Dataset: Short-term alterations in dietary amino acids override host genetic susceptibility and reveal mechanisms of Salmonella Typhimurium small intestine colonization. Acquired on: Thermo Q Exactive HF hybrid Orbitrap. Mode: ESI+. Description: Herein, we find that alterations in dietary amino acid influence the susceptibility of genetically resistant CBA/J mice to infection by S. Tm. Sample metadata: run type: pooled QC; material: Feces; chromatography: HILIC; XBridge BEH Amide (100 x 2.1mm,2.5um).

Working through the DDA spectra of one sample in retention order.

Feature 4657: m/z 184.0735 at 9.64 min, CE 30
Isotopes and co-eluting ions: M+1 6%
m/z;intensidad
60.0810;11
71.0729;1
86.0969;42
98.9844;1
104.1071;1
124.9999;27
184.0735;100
Composition C5H15NO4P+; not identified further. Confidence 1.00.
Peak assignments: 184.0735: precursor | 124.9999: C2H6O4P+ (loss of C3H9N) | 86.0969: C5H12N+ (loss of H3PO4) | 60.0810: C3H10N+

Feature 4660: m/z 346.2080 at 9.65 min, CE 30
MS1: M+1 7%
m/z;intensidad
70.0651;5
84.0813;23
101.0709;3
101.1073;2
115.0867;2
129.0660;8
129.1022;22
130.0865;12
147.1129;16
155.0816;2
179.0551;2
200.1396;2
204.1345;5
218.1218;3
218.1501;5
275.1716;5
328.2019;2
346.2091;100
Ion C14H28N5O5+, likely [M+H]+ of C14H27N5O5; structure open. Class: Polypeptides. Confidence 0.96.
Chance of each structure for C14H27N5O5 [M+H]+: CC(N)C(=O)NCC(=O)NC(C)C(=O)NC(CCCCN)C(=O)O (in silico) 0.18 | not listed 0.82
Peak assignments: 346.2091: precursor | 275.1716: C11H23N4O4+ (loss of C3H5NO) | 218.1501: C9H20N3O3+ | 204.1345: C8H18N3O3+ | 200.1396: C9H18N3O2+ | 155.0816: C7H11N2O2+ | 147.1129: C6H15N2O2+ | 130.0865: C6H12NO2+ | 129.1022: C6H13N2O+ | 129.0660: C5H9N2O2+ | 115.0867: C5H11N2O+ | 101.1073: C5H13N2+ | 101.0709: C4H9N2O+ | 84.0813: C5H10N+ | 70.0651: C4H8N+

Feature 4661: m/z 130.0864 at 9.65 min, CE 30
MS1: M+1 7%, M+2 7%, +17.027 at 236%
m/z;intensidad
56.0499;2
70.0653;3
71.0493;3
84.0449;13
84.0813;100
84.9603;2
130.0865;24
Composition C6H12NO2+; not identified further. Class: Carboxylic acids and derivatives. May be an in-source fragment. Confidence 1.00.
Peak assignments: 130.0865: precursor | 84.0813: C5H10N+ (loss of CH2O2) | 84.0449: C4H6NO+ (loss of C2H6O)

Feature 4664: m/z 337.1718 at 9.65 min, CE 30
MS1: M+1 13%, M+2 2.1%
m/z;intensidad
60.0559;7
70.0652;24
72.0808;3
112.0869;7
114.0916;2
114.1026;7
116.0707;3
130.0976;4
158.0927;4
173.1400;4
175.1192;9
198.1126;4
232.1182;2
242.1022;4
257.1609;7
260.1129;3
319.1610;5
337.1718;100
Composition C12H25N4O7+; not identified further. Confidence 1.00.
Peak assignments: 337.1718: precursor | 319.1610: C12H23N4O6+ (loss of H2O) | 260.1129: C11H18NO6+ (loss of CH7N3O) | 257.1609: C11H21N4O3+ (loss of CH4O4) | 242.1022: C11H16NO5+ (loss of CH9N3O2) | 232.1182: C10H18NO5+ | 198.1126: C10H16NO3+ | 175.1192: C6H15N4O2+ | 173.1400: C7H17N4O+ | 158.0927: C6H12N3O2+ | 130.0976: C5H12N3O+ | 116.0707: C5H10NO2+ | 114.1026: C5H12N3+ | 112.0869: C5H10N3+ | 72.0808: C4H10N+ | 70.0652: C4H8N+

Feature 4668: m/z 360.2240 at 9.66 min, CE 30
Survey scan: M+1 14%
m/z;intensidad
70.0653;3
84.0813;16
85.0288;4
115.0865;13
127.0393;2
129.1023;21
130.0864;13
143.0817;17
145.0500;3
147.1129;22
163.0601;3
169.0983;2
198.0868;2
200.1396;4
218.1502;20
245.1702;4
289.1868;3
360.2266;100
Ion C15H30N5O5+, likely [M+H]+ of C15H29N5O5; structure open. Confidence 1.00.
Chance of each structure for C15H29N5O5 [M+H]+: CC(N)C(=O)NC(C)C(=O)NC(C)C(=O)NC(CCCCN)C(=O)O (in silico) 0.15 | not listed 0.85
Peak assignments: 360.2266: precursor | 289.1868: C12H25N4O4+ (loss of C3H5NO) | 218.1502: C9H20N3O3+ | 200.1396: C9H18N3O2+ | 198.0868: C8H12N3O3+ | 169.0983: C8H13N2O2+ | 163.0601: C6H11O5+ | 147.1129: C6H15N2O2+ | 145.0500: C6H9O4+ | 143.0817: C6H11N2O2+ | 130.0864: C6H12NO2+ | 129.1023: C6H13N2O+ | 127.0393: C6H7O3+ | 115.0865: C5H11N2O+ | 85.0288: C4H5O2+ | 84.0813: C5H10N+ | 70.0653: C4H8N+

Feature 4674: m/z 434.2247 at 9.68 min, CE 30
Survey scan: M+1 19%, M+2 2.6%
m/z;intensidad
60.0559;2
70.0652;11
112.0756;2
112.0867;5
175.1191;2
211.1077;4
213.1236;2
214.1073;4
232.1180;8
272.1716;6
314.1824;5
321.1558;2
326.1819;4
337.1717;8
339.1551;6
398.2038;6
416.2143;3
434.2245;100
Ion C17H32N5O8+, likely [M+H]+ of C17H31N5O8; structure open. Class: Carboxylic acids and derivatives. Confidence 0.96.
Peak assignments: 434.2245: precursor | 416.2143: C17H30N5O7+ (loss of H2O) | 398.2038: C17H28N5O6+ (loss of 2 H2O) | 339.1551: C16H23N2O6+ (loss of CH9N3O2) | 337.1717: C12H25N4O7+ (loss of C5H7NO) | 321.1558: C15H21N4O4+ | 314.1824: C13H24N5O4+ | 272.1716: C11H22N5O3+ | 232.1180: C10H18NO5+ | 214.1073: C10H16NO4+ | 213.1236: C10H17N2O3+ | 211.1077: C10H15N2O3+ | 175.1191: C6H15N4O2+ | 112.0867: C5H10N3+ | 112.0756: C6H10NO+ | 70.0652: C4H8N+

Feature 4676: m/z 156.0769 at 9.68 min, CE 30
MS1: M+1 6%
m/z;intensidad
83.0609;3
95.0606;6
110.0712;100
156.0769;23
[M+H]+ of C6H9N3O2: histidine, NC(Cc1c[nH]cn1)C(=O)O. Class: Carboxylic acids and derivatives. Confidence 0.91.
Chance of each structure for C6H9N3O2 [M+H]+: histidine, NC(Cc1c[nH]cn1)C(=O)O 0.91 | not listed 0.09
Peak assignments: 156.0769: precursor | 110.0712: C5H8N3+ histidine immonium | 95.0606: C5H7N2+ (loss of CH3NO2)

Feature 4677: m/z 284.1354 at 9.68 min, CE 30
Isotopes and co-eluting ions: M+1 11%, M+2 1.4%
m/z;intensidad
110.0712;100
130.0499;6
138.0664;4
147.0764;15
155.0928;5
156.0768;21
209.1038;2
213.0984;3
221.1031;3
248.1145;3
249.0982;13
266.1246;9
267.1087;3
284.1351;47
Ion C11H18N5O4+, likely [M+H]+ of C11H17N5O4; structure open. Class: Carboxylic acids and derivatives. Confidence 0.99.
Chance of each structure for C11H17N5O4 [M+H]+: Histidylglutamine, NC(=O)CCC(NC(=O)C(N)Cc1c[nH]cn1)C(=O)O 0.10 | glutaminylhistidine, NC(=O)CCC(N)C(=O)NC(Cc1cnc[nH]1)C(=O)O 0.04 | not listed 0.86
Peak assignments: 284.1351: precursor | 266.1246: C11H16N5O3+ (loss of H2O) | 249.0982: C11H13N4O3+ (loss of H2O + NH3) | 156.0768: C6H10N3O2+ | 155.0928: C6H11N4O+ | 147.0764: C5H11N2O3+ | 130.0499: C5H8NO3+ | 110.0712: C5H8N3+
